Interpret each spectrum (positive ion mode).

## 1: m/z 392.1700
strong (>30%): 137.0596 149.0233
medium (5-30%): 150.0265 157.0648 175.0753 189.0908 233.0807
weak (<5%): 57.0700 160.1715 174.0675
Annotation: Nortrachelogenin, COc1cc(CC2COC(=O)C2(O)Cc2ccc(O)c(OC)c2)ccc1O or a close isomer (C20H22O7, [M+NH4]+). Likely class: Furanoid lignans. Estimated probability 0.91. Eluted at 9.8 min.
Candidates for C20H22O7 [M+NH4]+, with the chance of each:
Nortrachelogenin, COc1cc(CC2COC(=O)C2(O)Cc2ccc(O)c(OC)c2)ccc1O: 0.12
Hydroxymatairesinol, COc1cc(CC2C(=O)OCC2C(O)c2ccc(O)c(OC)c2)ccc1O: 0.05
COc1ccc(CC2COC(=O)C2(O)Cc2ccc(O)c(OC)c2)cc1O (in silico): 0.04
other: 0.79
Assigned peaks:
233.0807 C13H13O4+
189.0908 C12H13O2+
175.0753 C11H11O2+
157.0648 C11H9O+
149.0233 C8H5O3+
137.0596 C8H9O2+

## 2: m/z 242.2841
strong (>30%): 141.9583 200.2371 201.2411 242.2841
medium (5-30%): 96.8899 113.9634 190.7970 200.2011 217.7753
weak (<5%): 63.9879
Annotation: The ion is C16H36N+. Likely class: Organonitrogen compounds. Estimated probability 0.93. Eluted at 9.9 min.
Assigned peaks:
242.2841 C16H36N+ precursor
200.2371 C13H30N+

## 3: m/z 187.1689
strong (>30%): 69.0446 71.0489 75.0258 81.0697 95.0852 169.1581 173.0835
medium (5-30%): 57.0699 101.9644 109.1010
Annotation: Ion C11H23O2+, likely [M+H]+ of C11H22O2; structure open. Estimated probability 0.98. Eluted at 9.9 min.
Assigned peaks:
169.1581 C11H21O+
109.1010 C8H13+
95.0852 C7H11+
81.0697 C6H9+
71.0489 C4H7O+
57.0699 C4H9+

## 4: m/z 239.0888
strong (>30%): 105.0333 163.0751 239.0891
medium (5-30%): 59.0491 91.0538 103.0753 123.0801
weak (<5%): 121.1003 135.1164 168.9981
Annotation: The ion is C10H16NaO5+. This ion alone may not settle the call. Estimated probability 0.97. Eluted at 10.0 min.
Assigned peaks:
239.0891 C10H16NaO5+ precursor
163.0751 C10H11O2+
123.0801 C8H11O+
121.1003 C9H13+
105.0333 C7H5O+
103.0753 C5H11O2+
91.0538 C7H7+
59.0491 C3H7O+

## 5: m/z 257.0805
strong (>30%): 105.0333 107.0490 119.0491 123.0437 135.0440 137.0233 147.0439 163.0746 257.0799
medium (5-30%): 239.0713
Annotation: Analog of 4-Hydroxychalcone (O=C(C=Cc1ccc(O)cc1)c1ccccc1); mass difference +31.9898, +O2. 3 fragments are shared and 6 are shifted. Likely C15H12O4, observed as [M+H]+. The link is tentative. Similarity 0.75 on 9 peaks. Eluted at 10.1 min.
Assigned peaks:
257.0799 C15H13O4+ precursor
147.0439 C9H7O2+
137.0233 C7H5O3+
135.0440 C8H7O2+
123.0437 C7H7O2+
119.0491 C8H7O+
107.0490 C7H7O+
105.0333 C7H5O+

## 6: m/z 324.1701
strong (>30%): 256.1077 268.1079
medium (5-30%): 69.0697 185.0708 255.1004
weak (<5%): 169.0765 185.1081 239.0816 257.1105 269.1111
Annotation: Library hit: neoechinulin A; C19H21N3O2; [M+H]+; C(=C1NC(=O)C(C)NC1=O)c1c(C(C)(C)C=C)[nH]c2ccccc12. Ambiguous: C=CC(C)(C)c1[nH]c2ccccc2c1Cc1[nH]c(=O)c(C)nc1O fits too. Belongs to Organic acids and derivatives > Carboxylic acids and derivatives. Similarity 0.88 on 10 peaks. Eluted at 10.1 min.
Assigned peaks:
268.1079 C15H14N3O2+
256.1077 C14H14N3O2+
255.1004 C14H13N3O2+•
239.0816 C14H11N2O2+
185.0708 C11H9N2O+
169.0765 C11H9N2+
69.0697 C5H9+

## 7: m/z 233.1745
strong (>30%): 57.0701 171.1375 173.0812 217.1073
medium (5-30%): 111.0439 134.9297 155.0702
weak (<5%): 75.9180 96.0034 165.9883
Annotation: Ion C12H25O4+, likely [M+H]+ of C12H24O4; structure open. Estimated probability 0.92. Eluted at 10.3 min.
Candidates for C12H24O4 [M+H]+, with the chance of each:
2-(2-hydroxyethoxy)ethyl octanoate, CCCCCCCC(=O)OCCOCCO: 0.13
2-(2-hydroxyethoxy)ethyl 2-ethylhexanoate, CCCCC(CC)C(=O)OCCOCCO: 0.04
other: 0.83
Assigned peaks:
171.1375 C10H19O2+
111.0439 C6H7O2+
57.0701 C4H9+

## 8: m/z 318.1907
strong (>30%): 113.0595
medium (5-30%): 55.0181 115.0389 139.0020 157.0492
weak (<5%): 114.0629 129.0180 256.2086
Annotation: Ion C15H28NO6+, likely [M+NH4]+ of C15H24O6; structure open. Estimated probability 0.93. Eluted at 10.5 min.
Candidates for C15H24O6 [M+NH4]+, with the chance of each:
2-[2-(2-prop-2-enoyloxypropoxy)propoxy]propyl prop-2-enoate, C=CC(=O)OCC(C)OCC(C)OCC(C)OC(=O)C=C: 0.40
C=CC(=O)OCC(C)OCC(C)OC(C)COC(=O)C=C: 0.13
C=CC(=O)OC(C)COCC(C)OCC(C)OC(=O)C=C: 0.08
C=CC(=O)OCC(C)OC(C)COCC(C)OC(=O)C=C: 0.03
3-[3-(3-prop-2-enoyloxypropoxy)propoxy]propyl prop-2-enoate, C=CC(=O)OCCCOCCCOCCCOC(=O)C=C: 0.03
other: 0.33
Assigned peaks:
157.0492 C7H9O4+
115.0389 C5H7O3+
113.0595 C6H9O2+
55.0181 C3H3O+

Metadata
The study covers: Aspergillaceae sp., Meruliaceae sp.
MS platform: Q Exactive Plus
Sample: material: surface swab of wetted wood coupon (microbial growth); method: reverse phase LC-MS/MS, Q Exactive Plus; extract: ethanol swab extract
Project: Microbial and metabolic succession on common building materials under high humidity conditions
